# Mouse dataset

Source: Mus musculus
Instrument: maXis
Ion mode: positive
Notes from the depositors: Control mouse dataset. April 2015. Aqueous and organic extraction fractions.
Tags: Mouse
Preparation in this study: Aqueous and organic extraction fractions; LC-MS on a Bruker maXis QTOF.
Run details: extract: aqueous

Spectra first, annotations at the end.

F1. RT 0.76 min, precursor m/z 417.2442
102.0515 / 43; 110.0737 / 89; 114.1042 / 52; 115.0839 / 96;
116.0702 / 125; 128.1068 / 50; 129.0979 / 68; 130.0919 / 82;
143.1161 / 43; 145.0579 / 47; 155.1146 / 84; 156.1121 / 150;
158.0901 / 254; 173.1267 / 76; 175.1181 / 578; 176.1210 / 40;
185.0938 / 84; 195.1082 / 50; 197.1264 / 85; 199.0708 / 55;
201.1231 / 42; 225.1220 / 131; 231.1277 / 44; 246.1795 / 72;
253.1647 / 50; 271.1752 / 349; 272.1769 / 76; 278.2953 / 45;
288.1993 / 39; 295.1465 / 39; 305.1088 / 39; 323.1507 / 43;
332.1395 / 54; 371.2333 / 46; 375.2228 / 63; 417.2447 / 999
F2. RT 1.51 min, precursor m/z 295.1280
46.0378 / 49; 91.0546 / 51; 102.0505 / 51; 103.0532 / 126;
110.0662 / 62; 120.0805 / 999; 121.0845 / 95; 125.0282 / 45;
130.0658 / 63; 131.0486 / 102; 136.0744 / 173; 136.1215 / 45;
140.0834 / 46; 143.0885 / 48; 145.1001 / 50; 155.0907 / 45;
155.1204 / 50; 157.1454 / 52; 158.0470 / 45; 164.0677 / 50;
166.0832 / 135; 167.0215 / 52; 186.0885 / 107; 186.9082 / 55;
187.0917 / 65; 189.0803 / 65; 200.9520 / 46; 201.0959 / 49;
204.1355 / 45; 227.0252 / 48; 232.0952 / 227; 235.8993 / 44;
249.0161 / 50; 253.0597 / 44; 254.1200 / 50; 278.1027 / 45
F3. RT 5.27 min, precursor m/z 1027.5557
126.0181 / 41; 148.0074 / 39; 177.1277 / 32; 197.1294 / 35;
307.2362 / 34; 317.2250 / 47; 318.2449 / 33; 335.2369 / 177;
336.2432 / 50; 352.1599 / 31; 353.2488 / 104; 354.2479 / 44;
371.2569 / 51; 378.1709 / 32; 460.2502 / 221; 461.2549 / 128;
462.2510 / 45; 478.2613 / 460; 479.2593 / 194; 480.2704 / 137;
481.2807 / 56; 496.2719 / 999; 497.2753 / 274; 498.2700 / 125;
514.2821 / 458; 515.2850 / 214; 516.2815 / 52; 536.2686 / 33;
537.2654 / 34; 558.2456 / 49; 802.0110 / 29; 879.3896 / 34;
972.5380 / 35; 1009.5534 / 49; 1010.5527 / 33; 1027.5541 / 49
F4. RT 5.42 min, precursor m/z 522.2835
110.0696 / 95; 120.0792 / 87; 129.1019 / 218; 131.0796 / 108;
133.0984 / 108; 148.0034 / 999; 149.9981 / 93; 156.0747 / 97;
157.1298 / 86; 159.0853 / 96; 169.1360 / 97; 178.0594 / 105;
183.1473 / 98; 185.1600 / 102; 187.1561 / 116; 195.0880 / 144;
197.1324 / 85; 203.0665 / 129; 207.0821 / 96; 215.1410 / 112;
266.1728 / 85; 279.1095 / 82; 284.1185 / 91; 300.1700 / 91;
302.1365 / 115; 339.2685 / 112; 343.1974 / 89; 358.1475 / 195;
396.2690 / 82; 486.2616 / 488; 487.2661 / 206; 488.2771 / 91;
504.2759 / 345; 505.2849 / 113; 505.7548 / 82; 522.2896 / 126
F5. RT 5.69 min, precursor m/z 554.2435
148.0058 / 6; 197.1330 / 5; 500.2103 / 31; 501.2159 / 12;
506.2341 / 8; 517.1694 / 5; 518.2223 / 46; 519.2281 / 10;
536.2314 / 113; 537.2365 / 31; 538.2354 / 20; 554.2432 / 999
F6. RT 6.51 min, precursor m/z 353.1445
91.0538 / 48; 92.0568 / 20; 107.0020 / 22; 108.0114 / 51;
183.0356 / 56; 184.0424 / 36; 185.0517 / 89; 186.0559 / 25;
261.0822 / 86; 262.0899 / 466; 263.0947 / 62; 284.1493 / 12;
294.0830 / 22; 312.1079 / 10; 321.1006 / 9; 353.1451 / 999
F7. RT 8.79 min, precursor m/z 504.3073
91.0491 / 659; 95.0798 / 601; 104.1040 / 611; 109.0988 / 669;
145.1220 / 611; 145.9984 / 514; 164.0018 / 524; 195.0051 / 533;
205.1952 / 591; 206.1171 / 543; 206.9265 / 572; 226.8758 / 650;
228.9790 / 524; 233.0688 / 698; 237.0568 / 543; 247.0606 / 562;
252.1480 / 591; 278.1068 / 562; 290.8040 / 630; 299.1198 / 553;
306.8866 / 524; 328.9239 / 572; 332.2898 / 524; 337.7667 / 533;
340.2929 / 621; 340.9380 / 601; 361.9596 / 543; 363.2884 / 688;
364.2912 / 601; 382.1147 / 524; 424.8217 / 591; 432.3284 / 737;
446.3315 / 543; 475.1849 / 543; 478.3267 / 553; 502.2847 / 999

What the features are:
F1 (417.2442): Likely formula C17H32N6O6 ([M+H]+, ion C17H33N6O6+).
Annotated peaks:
- 116.0702: C5H10NO2+
- 128.1068: C7H14NO+
- 156.1121: C7H14N3O+
- 175.1181: C6H15N4O2+
- 185.0938: C11H11N3+•
- 195.1082: C5H15N4O4+
- 197.1264: C8H15N5O+•
- 201.1231: C9H17N2O3+
- 225.1220: C11H17N2O3+ (loss of C6H16N4O3)
- 246.1795: C11H24N3O3+ (loss of C6H9N3O3)
- 271.1752: C12H23N4O3+ (loss of C5H10N2O3)
- 375.2228: C16H31N4O6+ (loss of CH2N2)
- 417.2447: C17H33N6O6+ precursor
F2 (295.1280): Likely formula C14H18N2O5 ([M+H]+, ion C14H19N2O5+).
Ranked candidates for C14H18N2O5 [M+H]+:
- Glutamylphenylalanine, NC(CCC(=O)NC(Cc1ccccc1)C(=O)O)C(=O)O, p=0.38
- other, p=0.62
Annotated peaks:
- 91.0546: C7H7+
- 103.0532: C8H7+ (loss of C6H12N2O5)
- 120.0805: C8H10N+ (loss of C6H9NO5)
- 131.0486: C9H7O+ (loss of C5H12N2O4)
- 136.0744: C8H10NO+ (loss of C6H9NO4)
- 145.1001: C11H13+ (loss of C3H6N2O5)
- 232.0952: C13H14NO3+ (loss of CH5NO2)
F3 (1027.5557): The ion is C52H87N2O14S2+.
Annotated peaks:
- 126.0181: C5H4NO3+
- 335.2369: C24H31O+
- 353.2488: C21H37O2S+
- 354.2479: C16H36NO7+
- 371.2569: C24H35O3+
- 1027.5541: C52H87N2O14S2+ precursor
F4 (522.2835): The ion is C26H45NNaO6S+.
Ranked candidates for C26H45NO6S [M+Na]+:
- Taurodeoxycholic acid, CC(CCC(=O)NCCS(=O)(=O)O)C1CCC2C3CCC4CC(O)CCC4(C)C3CC(O)C12C, p=0.08
- Taurochenodeoxycholic acid, CC(CCC(=O)NCCS(=O)(=O)O)C1CCC2C3C(O)CC4CC(O)CCC4(C)C3CCC12C, p=0.06
- other, p=0.86
Annotated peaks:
- 148.0034: C2H7NNaO3S+
- 149.9981: C5H5NNaOS+
- 195.0880: C10H13NO3+•
- 203.0665: C10H12NaO3+
- 207.0821: C12H15OS+
- 215.1410: C15H19O+
- 302.1365: C15H21NNaO4+
- 504.2759: C26H43NNaO5S+ (loss of H2O)
- 522.2896: C26H45NNaO6S+ precursor
F5 (554.2435): Formula only (level 4): ion C23H40NO14+; adduct uncertain.
Annotated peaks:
- 500.2103: C23H34NO11+ (loss of 3 H2O)
- 518.2223: C23H36NO12+ (loss of 2 H2O)
- 536.2314: C23H38NO13+ (loss of H2O)
- 554.2432: C23H40NO14+ precursor
F6 (353.1445): C25H22P, seen as [M]+; assigned to Benzyltriphenylphosphonium, c1ccc(C[P+](c2ccccc2)(c2ccccc2)c2ccccc2)cc1.
Ranked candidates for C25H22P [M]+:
- Benzyltriphenylphosphonium, c1ccc(C[P+](c2ccccc2)(c2ccccc2)c2ccccc2)cc1, p=0.90
- other, p=0.10
Annotated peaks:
- 108.0114: C6H5P+•
- 183.0356: C12H8P+ (loss of C13H14)
- 261.0822: C18H14P+ (loss of C7H8)
- 262.0899: C18H15P+•
- 353.1451: C25H22P+ precursor
F7 (504.3073): Fragments are those of a lysophosphatidylethanolamine. Mass fits LPE 20:3, C25H46NO7P, as [M+H]+.
Annotated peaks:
- 145.1220: C8H17O2+
- 195.0051: C5H8O6P+
- 205.1952: C15H25+
- 206.1171: C12H16NO2+
- 363.2884: C23H39O3+ (loss of C2H8NO4P)
